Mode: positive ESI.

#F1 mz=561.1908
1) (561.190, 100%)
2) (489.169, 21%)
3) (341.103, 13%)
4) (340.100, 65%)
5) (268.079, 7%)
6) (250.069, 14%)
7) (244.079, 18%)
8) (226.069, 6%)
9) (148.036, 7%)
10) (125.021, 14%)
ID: Likely formula C21H34N2O14 ([M+Na]+, ion C21H34N2NaO14+). Likely class: Organooxygen compounds. Retention time: 35 s.
Peaks:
- m/z 125.021 C4H6NaO3+
- m/z 148.036 C6H7NNaO2+
- m/z 226.069 C8H13NNaO5+
- m/z 244.079 C8H15NNaO6+
- m/z 250.069 C10H13NNaO5+
- m/z 268.079 C10H15NNaO6+
- m/z 561.190 precursor
Chance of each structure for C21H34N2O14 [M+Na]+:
- 13% CC(=O)NC1C(O)OC(CO)C(OC2OC(COC(C)=O)C(O)C(OC(C)C(=O)O)C2NC(C)=O)C1O (in silico)
- 12% (NAG)(DAM)-None, CC(=O)NC1C(OC2C(COC(C)=O)OC(O)C(NC(C)=O)C2OC(C)C(=O)O)OC(CO)C(O)C1O
- 4% (DAG)(NAM)-None, CC(=O)NC1C(OC2C(CO)OC(O)C(NC(C)=O)C2OC(C)C(=O)O)OC(COC(C)=O)C(O)C1O
- 71% something else

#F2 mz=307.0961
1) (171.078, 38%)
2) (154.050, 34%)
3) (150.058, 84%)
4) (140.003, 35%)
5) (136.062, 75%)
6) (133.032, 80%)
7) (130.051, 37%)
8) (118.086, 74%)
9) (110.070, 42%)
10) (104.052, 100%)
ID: Likely formula C11H18N2O6S ([M+H]+, ion C11H19N2O6S+). Likely class: Carboxylic acids and derivatives. Retention time: 41 s.
Peaks:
- m/z 104.052 C4H10NS+
- m/z 118.086 C5H12NO2+ (C6H7NO4S lost)
- m/z 133.032 C5H9O2S+ (C6H10N2O4 lost)
- m/z 150.058 C5H12NO2S+ (C6H7NO4 lost)
- m/z 154.050 C7H8NO3+ (C4H11NO3S lost)
Chance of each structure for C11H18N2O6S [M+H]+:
- 13% CSCCC(NC(=O)C(CC(=O)O)NC(C)=O)C(=O)O
- 11% CSCCC(NC(=O)CC(NC(C)=O)C(=O)O)C(=O)O (in silico)
- 76% something else

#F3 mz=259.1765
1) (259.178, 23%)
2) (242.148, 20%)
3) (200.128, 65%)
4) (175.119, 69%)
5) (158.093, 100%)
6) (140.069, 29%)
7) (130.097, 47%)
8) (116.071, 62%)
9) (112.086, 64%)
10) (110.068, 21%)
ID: Likely formula C11H22N4O3 ([M+H]+, ion C11H23N4O3+). Likely class: Carboxylic acids and derivatives. Retention time: 45 s.
Peaks:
- m/z 112.086 C5H10N3+ (C6H13NO3 lost)
- m/z 116.071 C5H10NO2+ (C6H13N3O lost)
- m/z 130.097 C5H12N3O+ (C6H11NO2 lost)
- m/z 140.069 C5H8N4O+•
- m/z 158.093 C6H12N3O2+ (C5H11NO lost)
- m/z 175.119 C6H15N4O2+ (C5H8O lost)
- m/z 200.128 C10H18NO3+ (CH5N3 lost)
- m/z 242.148 C11H20N3O3+ (NH3 lost)
- m/z 259.178 precursor
Chance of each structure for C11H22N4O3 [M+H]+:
- 12% Arg-C5:0, CCCCC(=O)NC(CCCNC(=N)N)C(=O)O (in silico)
- 6% CC(C)CC(=O)NC(CCCNC(=N)N)C(=O)O (in silico)
- 82% something else

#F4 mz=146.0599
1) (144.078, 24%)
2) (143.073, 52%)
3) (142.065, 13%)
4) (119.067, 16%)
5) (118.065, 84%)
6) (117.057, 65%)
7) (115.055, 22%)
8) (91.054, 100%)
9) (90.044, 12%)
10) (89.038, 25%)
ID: Ion formula C9H8NO+; adduct and structure open. Likely class: Indoles and derivatives. Retention time: 52 s.
Peaks:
- m/z 89.038 C7H5+ (C2H3NO lost)
- m/z 91.054 C7H7+ (C2HNO lost)
- m/z 117.057 C8H7N+•
- m/z 118.065 C8H8N+ (CO lost)

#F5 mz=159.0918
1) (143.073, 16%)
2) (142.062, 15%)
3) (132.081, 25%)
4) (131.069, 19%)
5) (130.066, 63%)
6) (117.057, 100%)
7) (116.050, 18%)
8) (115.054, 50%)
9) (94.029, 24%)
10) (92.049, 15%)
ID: Likely formula C10H10N2 ([M+H]+, ion C10H11N2+). Likely class: Indoles and derivatives. Retention time: 56 s.
Peaks:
- m/z 92.049 C6H6N+ (C4H5N lost)
- m/z 115.054 C9H7+ (CH4N2 lost)
- m/z 116.050 C8H6N+ (C2H5N lost)
- m/z 117.057 C8H7N+•
- m/z 130.066 C9H8N+ (CH3N lost)
- m/z 132.081 C9H10N+ (HCN lost)
- m/z 143.073 C10H9N+•
Chance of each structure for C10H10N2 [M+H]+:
- 39% 1,2,3,4-tetrahydropyrrolo[2,3-b]indole, c1ccc2c3c([nH]c2c1)NCC3
- 10% 3-(aziridin-2-yl)-1H-indole, c1ccc2c(C3CN3)c[nH]c2c1
- 6% 2-(1H-indol-3-yl)ethanimine, N=CCc1c[nH]c2ccccc12
- 45% something else

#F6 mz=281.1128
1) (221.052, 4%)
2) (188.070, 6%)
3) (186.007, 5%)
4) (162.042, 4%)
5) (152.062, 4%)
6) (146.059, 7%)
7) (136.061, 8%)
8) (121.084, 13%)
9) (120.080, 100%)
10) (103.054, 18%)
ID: Likely formula C13H16N2O5 ([M+H]+, ion C13H17N2O5+). Retention time: 57 s.
Peaks:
- m/z 103.054 C8H7+ (C5H10N2O5 lost)
- m/z 120.080 C8H10N+ (C5H7NO5 lost)
- m/z 136.061 C4H10NO4+ (C9H7NO lost)
- m/z 146.059 C9H8NO+ (C4H9NO4 lost)
- m/z 188.070 C11H10NO2+ (C2H7NO3 lost)
Chance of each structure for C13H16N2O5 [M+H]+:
- 54% beta-aspartyl-phenylalanine, NC(CC(=O)NC(Cc1ccccc1)C(=O)O)C(=O)O
- 6% Asp-Phe, NC(CC(=O)O)C(=O)NC(Cc1ccccc1)C(=O)O
- 40% something else

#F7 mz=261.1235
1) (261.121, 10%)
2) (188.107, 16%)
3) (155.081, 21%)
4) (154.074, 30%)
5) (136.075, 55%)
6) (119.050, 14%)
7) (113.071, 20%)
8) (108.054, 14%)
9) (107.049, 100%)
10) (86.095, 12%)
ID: Level 3: C14H16N2O3 | [M+H]+ | cyclo(tyrosyl-prolyl) or isomer | O=C1C(Cc2ccc(O)cc2)N=C(O)C2CCCN12. Compound class: Carboxylic acids and derivatives. Retention time: 82 s.
Peaks:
- m/z 107.049 C7H7O+ (C7H10N2O2 lost)
- m/z 113.071 C5H9N2O+ (C9H8O2 lost)
- m/z 119.050 C8H7O+ (C6H10N2O2 lost)
- m/z 136.075 C8H10NO+ (C6H7NO2 lost)
- m/z 154.074 C7H10N2O2+•
- m/z 155.081 C7H11N2O2+ (C7H6O lost)
- m/z 188.107 C12H14NO+ (C2H3NO2 lost)
- m/z 261.121 precursor

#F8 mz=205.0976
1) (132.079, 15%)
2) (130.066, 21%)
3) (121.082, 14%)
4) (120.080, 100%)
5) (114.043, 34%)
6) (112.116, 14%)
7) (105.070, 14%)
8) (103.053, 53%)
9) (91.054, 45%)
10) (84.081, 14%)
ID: Ion formula C11H13N2O2+; adduct and structure open. Likely class: Carboxylic acids and derivatives. Retention time: 84 s.
Peaks:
- m/z 84.081 C5H10N+ (C6H3NO2 lost)
- m/z 91.054 C7H7+ (C4H6N2O2 lost)
- m/z 105.070 C8H9+ (C3H4N2O2 lost)
- m/z 120.080 C8H10N+ (C3H3NO2 lost)
- m/z 130.066 C9H8N+ (C2H5NO2 lost)

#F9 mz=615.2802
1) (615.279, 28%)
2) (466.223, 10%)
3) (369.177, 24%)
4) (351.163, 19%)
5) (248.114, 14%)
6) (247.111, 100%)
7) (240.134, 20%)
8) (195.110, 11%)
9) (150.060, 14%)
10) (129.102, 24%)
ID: Likely formula C26H42N6O9S ([M+H]+, ion C26H43N6O9S+). Retention time: 89 s.
Peaks:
- m/z 129.102 C6H13N2O+
- m/z 240.134 C11H18N3O3+
- m/z 369.177 C16H25N4O6+
- m/z 615.279 precursor
Chance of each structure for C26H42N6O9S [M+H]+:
- 23% CSCCC(NC(=O)C1CCCN1C(=O)C(CCC(=O)O)NC(=O)C(CCCCN)NC(=O)C1CCC(=O)N1)C(=O)O (in silico)
- 77% something else

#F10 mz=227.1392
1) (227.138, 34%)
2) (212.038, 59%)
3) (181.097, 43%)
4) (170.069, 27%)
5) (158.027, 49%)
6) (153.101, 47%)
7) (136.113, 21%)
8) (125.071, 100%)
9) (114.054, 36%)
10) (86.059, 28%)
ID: Likely formula C11H18N2O3 ([M+H]+, ion C11H19N2O3+). Likely class: Carboxylic acids and derivatives. Retention time: 119 s.
Peaks:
- m/z 86.059 C4H8NO+ (C7H11NO2 lost)
- m/z 114.054 C5H8NO2+ (C6H11NO lost)
- m/z 125.071 C6H9N2O+ (C5H10O2 lost)
- m/z 136.113 C9H14N+ (C2H5NO3 lost)
- m/z 153.101 C8H13N2O+ (C3H6O2 lost)
- m/z 170.069 C7H10N2O3+•
- m/z 181.097 C9H13N2O2+ (C2H6O lost)
- m/z 227.138 precursor

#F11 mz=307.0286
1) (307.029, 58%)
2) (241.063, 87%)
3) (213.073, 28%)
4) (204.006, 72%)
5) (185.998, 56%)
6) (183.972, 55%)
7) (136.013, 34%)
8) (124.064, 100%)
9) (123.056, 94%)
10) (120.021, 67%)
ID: Formula C8H10ClF3N2O5 ([M+H]+), rings plus double bonds: 3. No structure assigned. Retention time: 160 s.
Peaks:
- m/z 120.021 C4H7ClNO+ (C4H4F3NO4 lost)
- m/z 185.998 C7H4ClFN2O+•
- m/z 241.063 C7H11F2N2O5+ (CClF lost)
- m/z 307.029 precursor

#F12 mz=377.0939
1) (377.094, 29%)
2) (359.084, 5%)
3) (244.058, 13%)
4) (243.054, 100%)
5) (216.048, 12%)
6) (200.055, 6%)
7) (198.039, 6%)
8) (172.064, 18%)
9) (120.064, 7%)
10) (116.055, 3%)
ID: Best formula C14H13FN8O2S as [M+H]+; not identified further. Retention time: 169 s.
Peaks:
- m/z 243.054 C9H4FN8+ (C5H10O2S lost)
- m/z 359.084 C14H12FN8OS+ (H2O lost)
- m/z 377.094 precursor

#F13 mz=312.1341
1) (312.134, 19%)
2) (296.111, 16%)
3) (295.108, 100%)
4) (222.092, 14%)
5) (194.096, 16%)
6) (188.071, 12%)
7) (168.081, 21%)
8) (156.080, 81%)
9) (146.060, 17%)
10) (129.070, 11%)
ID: Ion formula C17H18N3O3+; adduct and structure open. Retention time: 245 s.
Peaks:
- m/z 129.070 C10H9+ (C7H9N3O3 lost)
- m/z 146.060 C9H8NO+ (C8H10N2O2 lost)
- m/z 156.080 C11H10N+ (C6H8N2O3 lost)
- m/z 168.081 C12H10N+ (C5H8N2O3 lost)
- m/z 188.071 C11H10NO2+ (C6H8N2O lost)
- m/z 194.096 C14H12N+ (C3H6N2O3 lost)
- m/z 222.092 C15H12NO+ (C2H6N2O2 lost)
- m/z 295.108 C17H15N2O3+ (NH3 lost)
- m/z 312.134 precursor

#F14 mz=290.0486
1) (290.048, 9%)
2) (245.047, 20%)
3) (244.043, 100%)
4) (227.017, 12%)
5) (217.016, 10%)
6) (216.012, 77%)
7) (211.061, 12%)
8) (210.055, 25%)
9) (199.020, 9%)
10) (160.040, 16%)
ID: Likely formula C14H11NO4S ([M+H]+, ion C14H12NO4S+). Likely class: Naphthalenes. Retention time: 274 s.
Peaks:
- m/z 160.040 C9H6NO2+ (C5H6O2S lost)
- m/z 210.055 C13H8NO2+ (CH4O2S lost)
- m/z 216.012 C11H6NO2S+ (C3H6O2 lost)
- m/z 227.017 C13H7O2S+ (CH5NO2 lost)
- m/z 244.043 C13H10NO2S+ (CH2O2 lost)
- m/z 290.048 precursor
Chance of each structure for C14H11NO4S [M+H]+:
- 20% O=C1C2=C(SCCC(C(=O)O)N2)C(=O)c2ccccc21 (in silico)
- 80% something else

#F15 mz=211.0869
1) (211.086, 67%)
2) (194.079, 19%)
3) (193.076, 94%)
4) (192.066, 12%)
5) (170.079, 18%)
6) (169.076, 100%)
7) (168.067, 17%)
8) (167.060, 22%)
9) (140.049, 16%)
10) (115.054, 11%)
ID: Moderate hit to 1-acetyl beta carboline, CC(=O)c1nccc2c1[nH]c1ccccc12; C13H10N2O as [M+H]+. The formula is firmer than the structure. Compound class: Alkaloids and derivatives / Harmala alkaloids. Retention time: 288 s.
Peaks:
- m/z 167.060 C11H7N2+ (C2H4O lost)
- m/z 169.076 C11H9N2+ (C2H2O lost)
- m/z 193.076 C13H9N2+ (H2O lost)
- m/z 211.086 precursor

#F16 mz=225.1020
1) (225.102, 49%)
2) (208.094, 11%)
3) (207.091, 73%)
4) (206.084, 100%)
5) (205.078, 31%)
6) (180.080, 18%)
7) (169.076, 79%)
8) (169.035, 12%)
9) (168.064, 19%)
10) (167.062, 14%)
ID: Ion formula C14H13N2O+; adduct and structure open. Retention time: 329 s.
Peaks:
- m/z 169.076 C11H9N2+ (C3H4O lost)
- m/z 180.080 C13H10N+ (CH3NO lost)
- m/z 206.084 C14H10N2+•
- m/z 207.091 C14H11N2+ (H2O lost)
- m/z 225.102 precursor

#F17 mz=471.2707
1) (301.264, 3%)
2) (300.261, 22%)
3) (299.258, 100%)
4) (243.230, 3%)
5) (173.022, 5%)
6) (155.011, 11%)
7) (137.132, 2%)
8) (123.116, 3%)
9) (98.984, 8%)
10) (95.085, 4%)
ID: Lipid LPG 15:0 (C21H43O9P, [M+H]+); chains and positions are not fixed. Retention time: 374 s.
Peaks:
- m/z 95.085 C7H11+
- m/z 98.984 H4O4P+
- m/z 155.011 C3H8O5P+
- m/z 299.258 C18H35O3+ (C3H9O6P lost)

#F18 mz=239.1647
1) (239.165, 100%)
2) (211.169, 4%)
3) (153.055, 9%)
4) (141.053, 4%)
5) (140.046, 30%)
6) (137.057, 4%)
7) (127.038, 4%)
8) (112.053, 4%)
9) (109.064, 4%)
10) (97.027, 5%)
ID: Likely formula C14H22O3 ([M+H]+, ion C14H23O3+). Retention time: 396 s.
Peaks:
- m/z 97.027 C5H5O2+ (C9H18O lost)
- m/z 109.064 C7H9O+ (C7H14O2 lost)
- m/z 140.046 C7H8O3+•
- m/z 153.055 C8H9O3+ (C6H14 lost)
- m/z 211.169 C13H23O2+ (CO lost)
- m/z 239.165 precursor
Chance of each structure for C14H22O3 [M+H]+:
- 10% Violapyrone H, Cc1c(O)cc(CCCCCC(C)C)oc1=O
- 6% Violapyrone C, CCC(C)CCCCc1cc(O)c(C)c(=O)o1
- 84% something else

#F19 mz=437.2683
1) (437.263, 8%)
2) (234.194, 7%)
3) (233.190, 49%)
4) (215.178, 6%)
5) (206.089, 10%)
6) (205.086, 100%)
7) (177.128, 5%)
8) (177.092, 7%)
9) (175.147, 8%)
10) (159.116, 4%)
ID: Ion formula C28H37O4+; adduct and structure open. Retention time: 418 s.
Peaks:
- m/z 177.128 C12H17O+
- m/z 205.086 C12H13O3+
- m/z 215.178 C16H23+
- m/z 233.190 C16H25O+

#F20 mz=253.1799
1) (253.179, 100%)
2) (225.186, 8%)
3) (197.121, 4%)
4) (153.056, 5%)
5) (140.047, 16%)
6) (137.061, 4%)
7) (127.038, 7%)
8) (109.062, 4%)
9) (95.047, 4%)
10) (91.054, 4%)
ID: Ion formula C15H25O3+; adduct and structure open. Retention time: 427 s.
Peaks:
- m/z 91.054 C7H7+ (C8H18O3 lost)
- m/z 127.038 C6H7O3+ (C9H18 lost)
- m/z 140.047 C7H8O3+•
- m/z 225.186 C14H25O2+ (CO lost)
- m/z 253.179 precursor

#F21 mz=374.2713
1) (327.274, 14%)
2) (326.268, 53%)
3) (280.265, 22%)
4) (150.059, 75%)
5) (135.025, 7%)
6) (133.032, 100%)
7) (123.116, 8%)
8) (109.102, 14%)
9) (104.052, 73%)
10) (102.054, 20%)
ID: Likely formula C20H39NO3S ([M+H]+, ion C20H40NO3S+). Retention time: 458 s.
Peaks:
- m/z 102.054 C4H8NO2+
- m/z 104.052 C4H10NS+
- m/z 123.116 C9H15+
- m/z 133.032 C5H9O2S+
- m/z 135.025 C8H7S+
- m/z 150.059 C5H12NO2S+
- m/z 280.265 C18H34NO+ (C2H6O2S lost)
- m/z 326.268 C19H36NO3+ (CH4S lost)

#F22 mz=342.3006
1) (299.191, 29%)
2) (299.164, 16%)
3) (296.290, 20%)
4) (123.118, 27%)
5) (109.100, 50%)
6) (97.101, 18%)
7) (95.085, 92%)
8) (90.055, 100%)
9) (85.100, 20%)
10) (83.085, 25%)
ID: Ion formula C20H40NO3+; adduct and structure open. Retention time: 478 s.
Peaks:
- m/z 83.085 C6H11+
- m/z 90.055 C3H8NO2+
- m/z 95.085 C7H11+
- m/z 97.101 C7H13+
- m/z 109.100 C8H13+

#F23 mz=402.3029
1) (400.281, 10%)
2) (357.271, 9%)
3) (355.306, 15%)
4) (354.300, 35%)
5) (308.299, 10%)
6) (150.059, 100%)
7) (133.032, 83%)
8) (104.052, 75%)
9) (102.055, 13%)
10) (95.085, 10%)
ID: Likely formula C22H43NO3S ([M+H]+, ion C22H44NO3S+). Retention time: 497 s.
Peaks:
- m/z 95.085 C7H11+
- m/z 102.055 C4H8NO2+
- m/z 104.052 C4H10NS+
- m/z 133.032 C5H9O2S+
- m/z 150.059 C5H12NO2S+
- m/z 354.300 C21H40NO3+ (CH4S lost)

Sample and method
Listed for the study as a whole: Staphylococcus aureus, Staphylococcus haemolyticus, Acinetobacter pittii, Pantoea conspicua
Instrument: maXis
Extract: 50% methanol
Method: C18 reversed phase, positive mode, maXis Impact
Material: bacterial isolate extract
Data set: Metabolome vs Metagenome Project
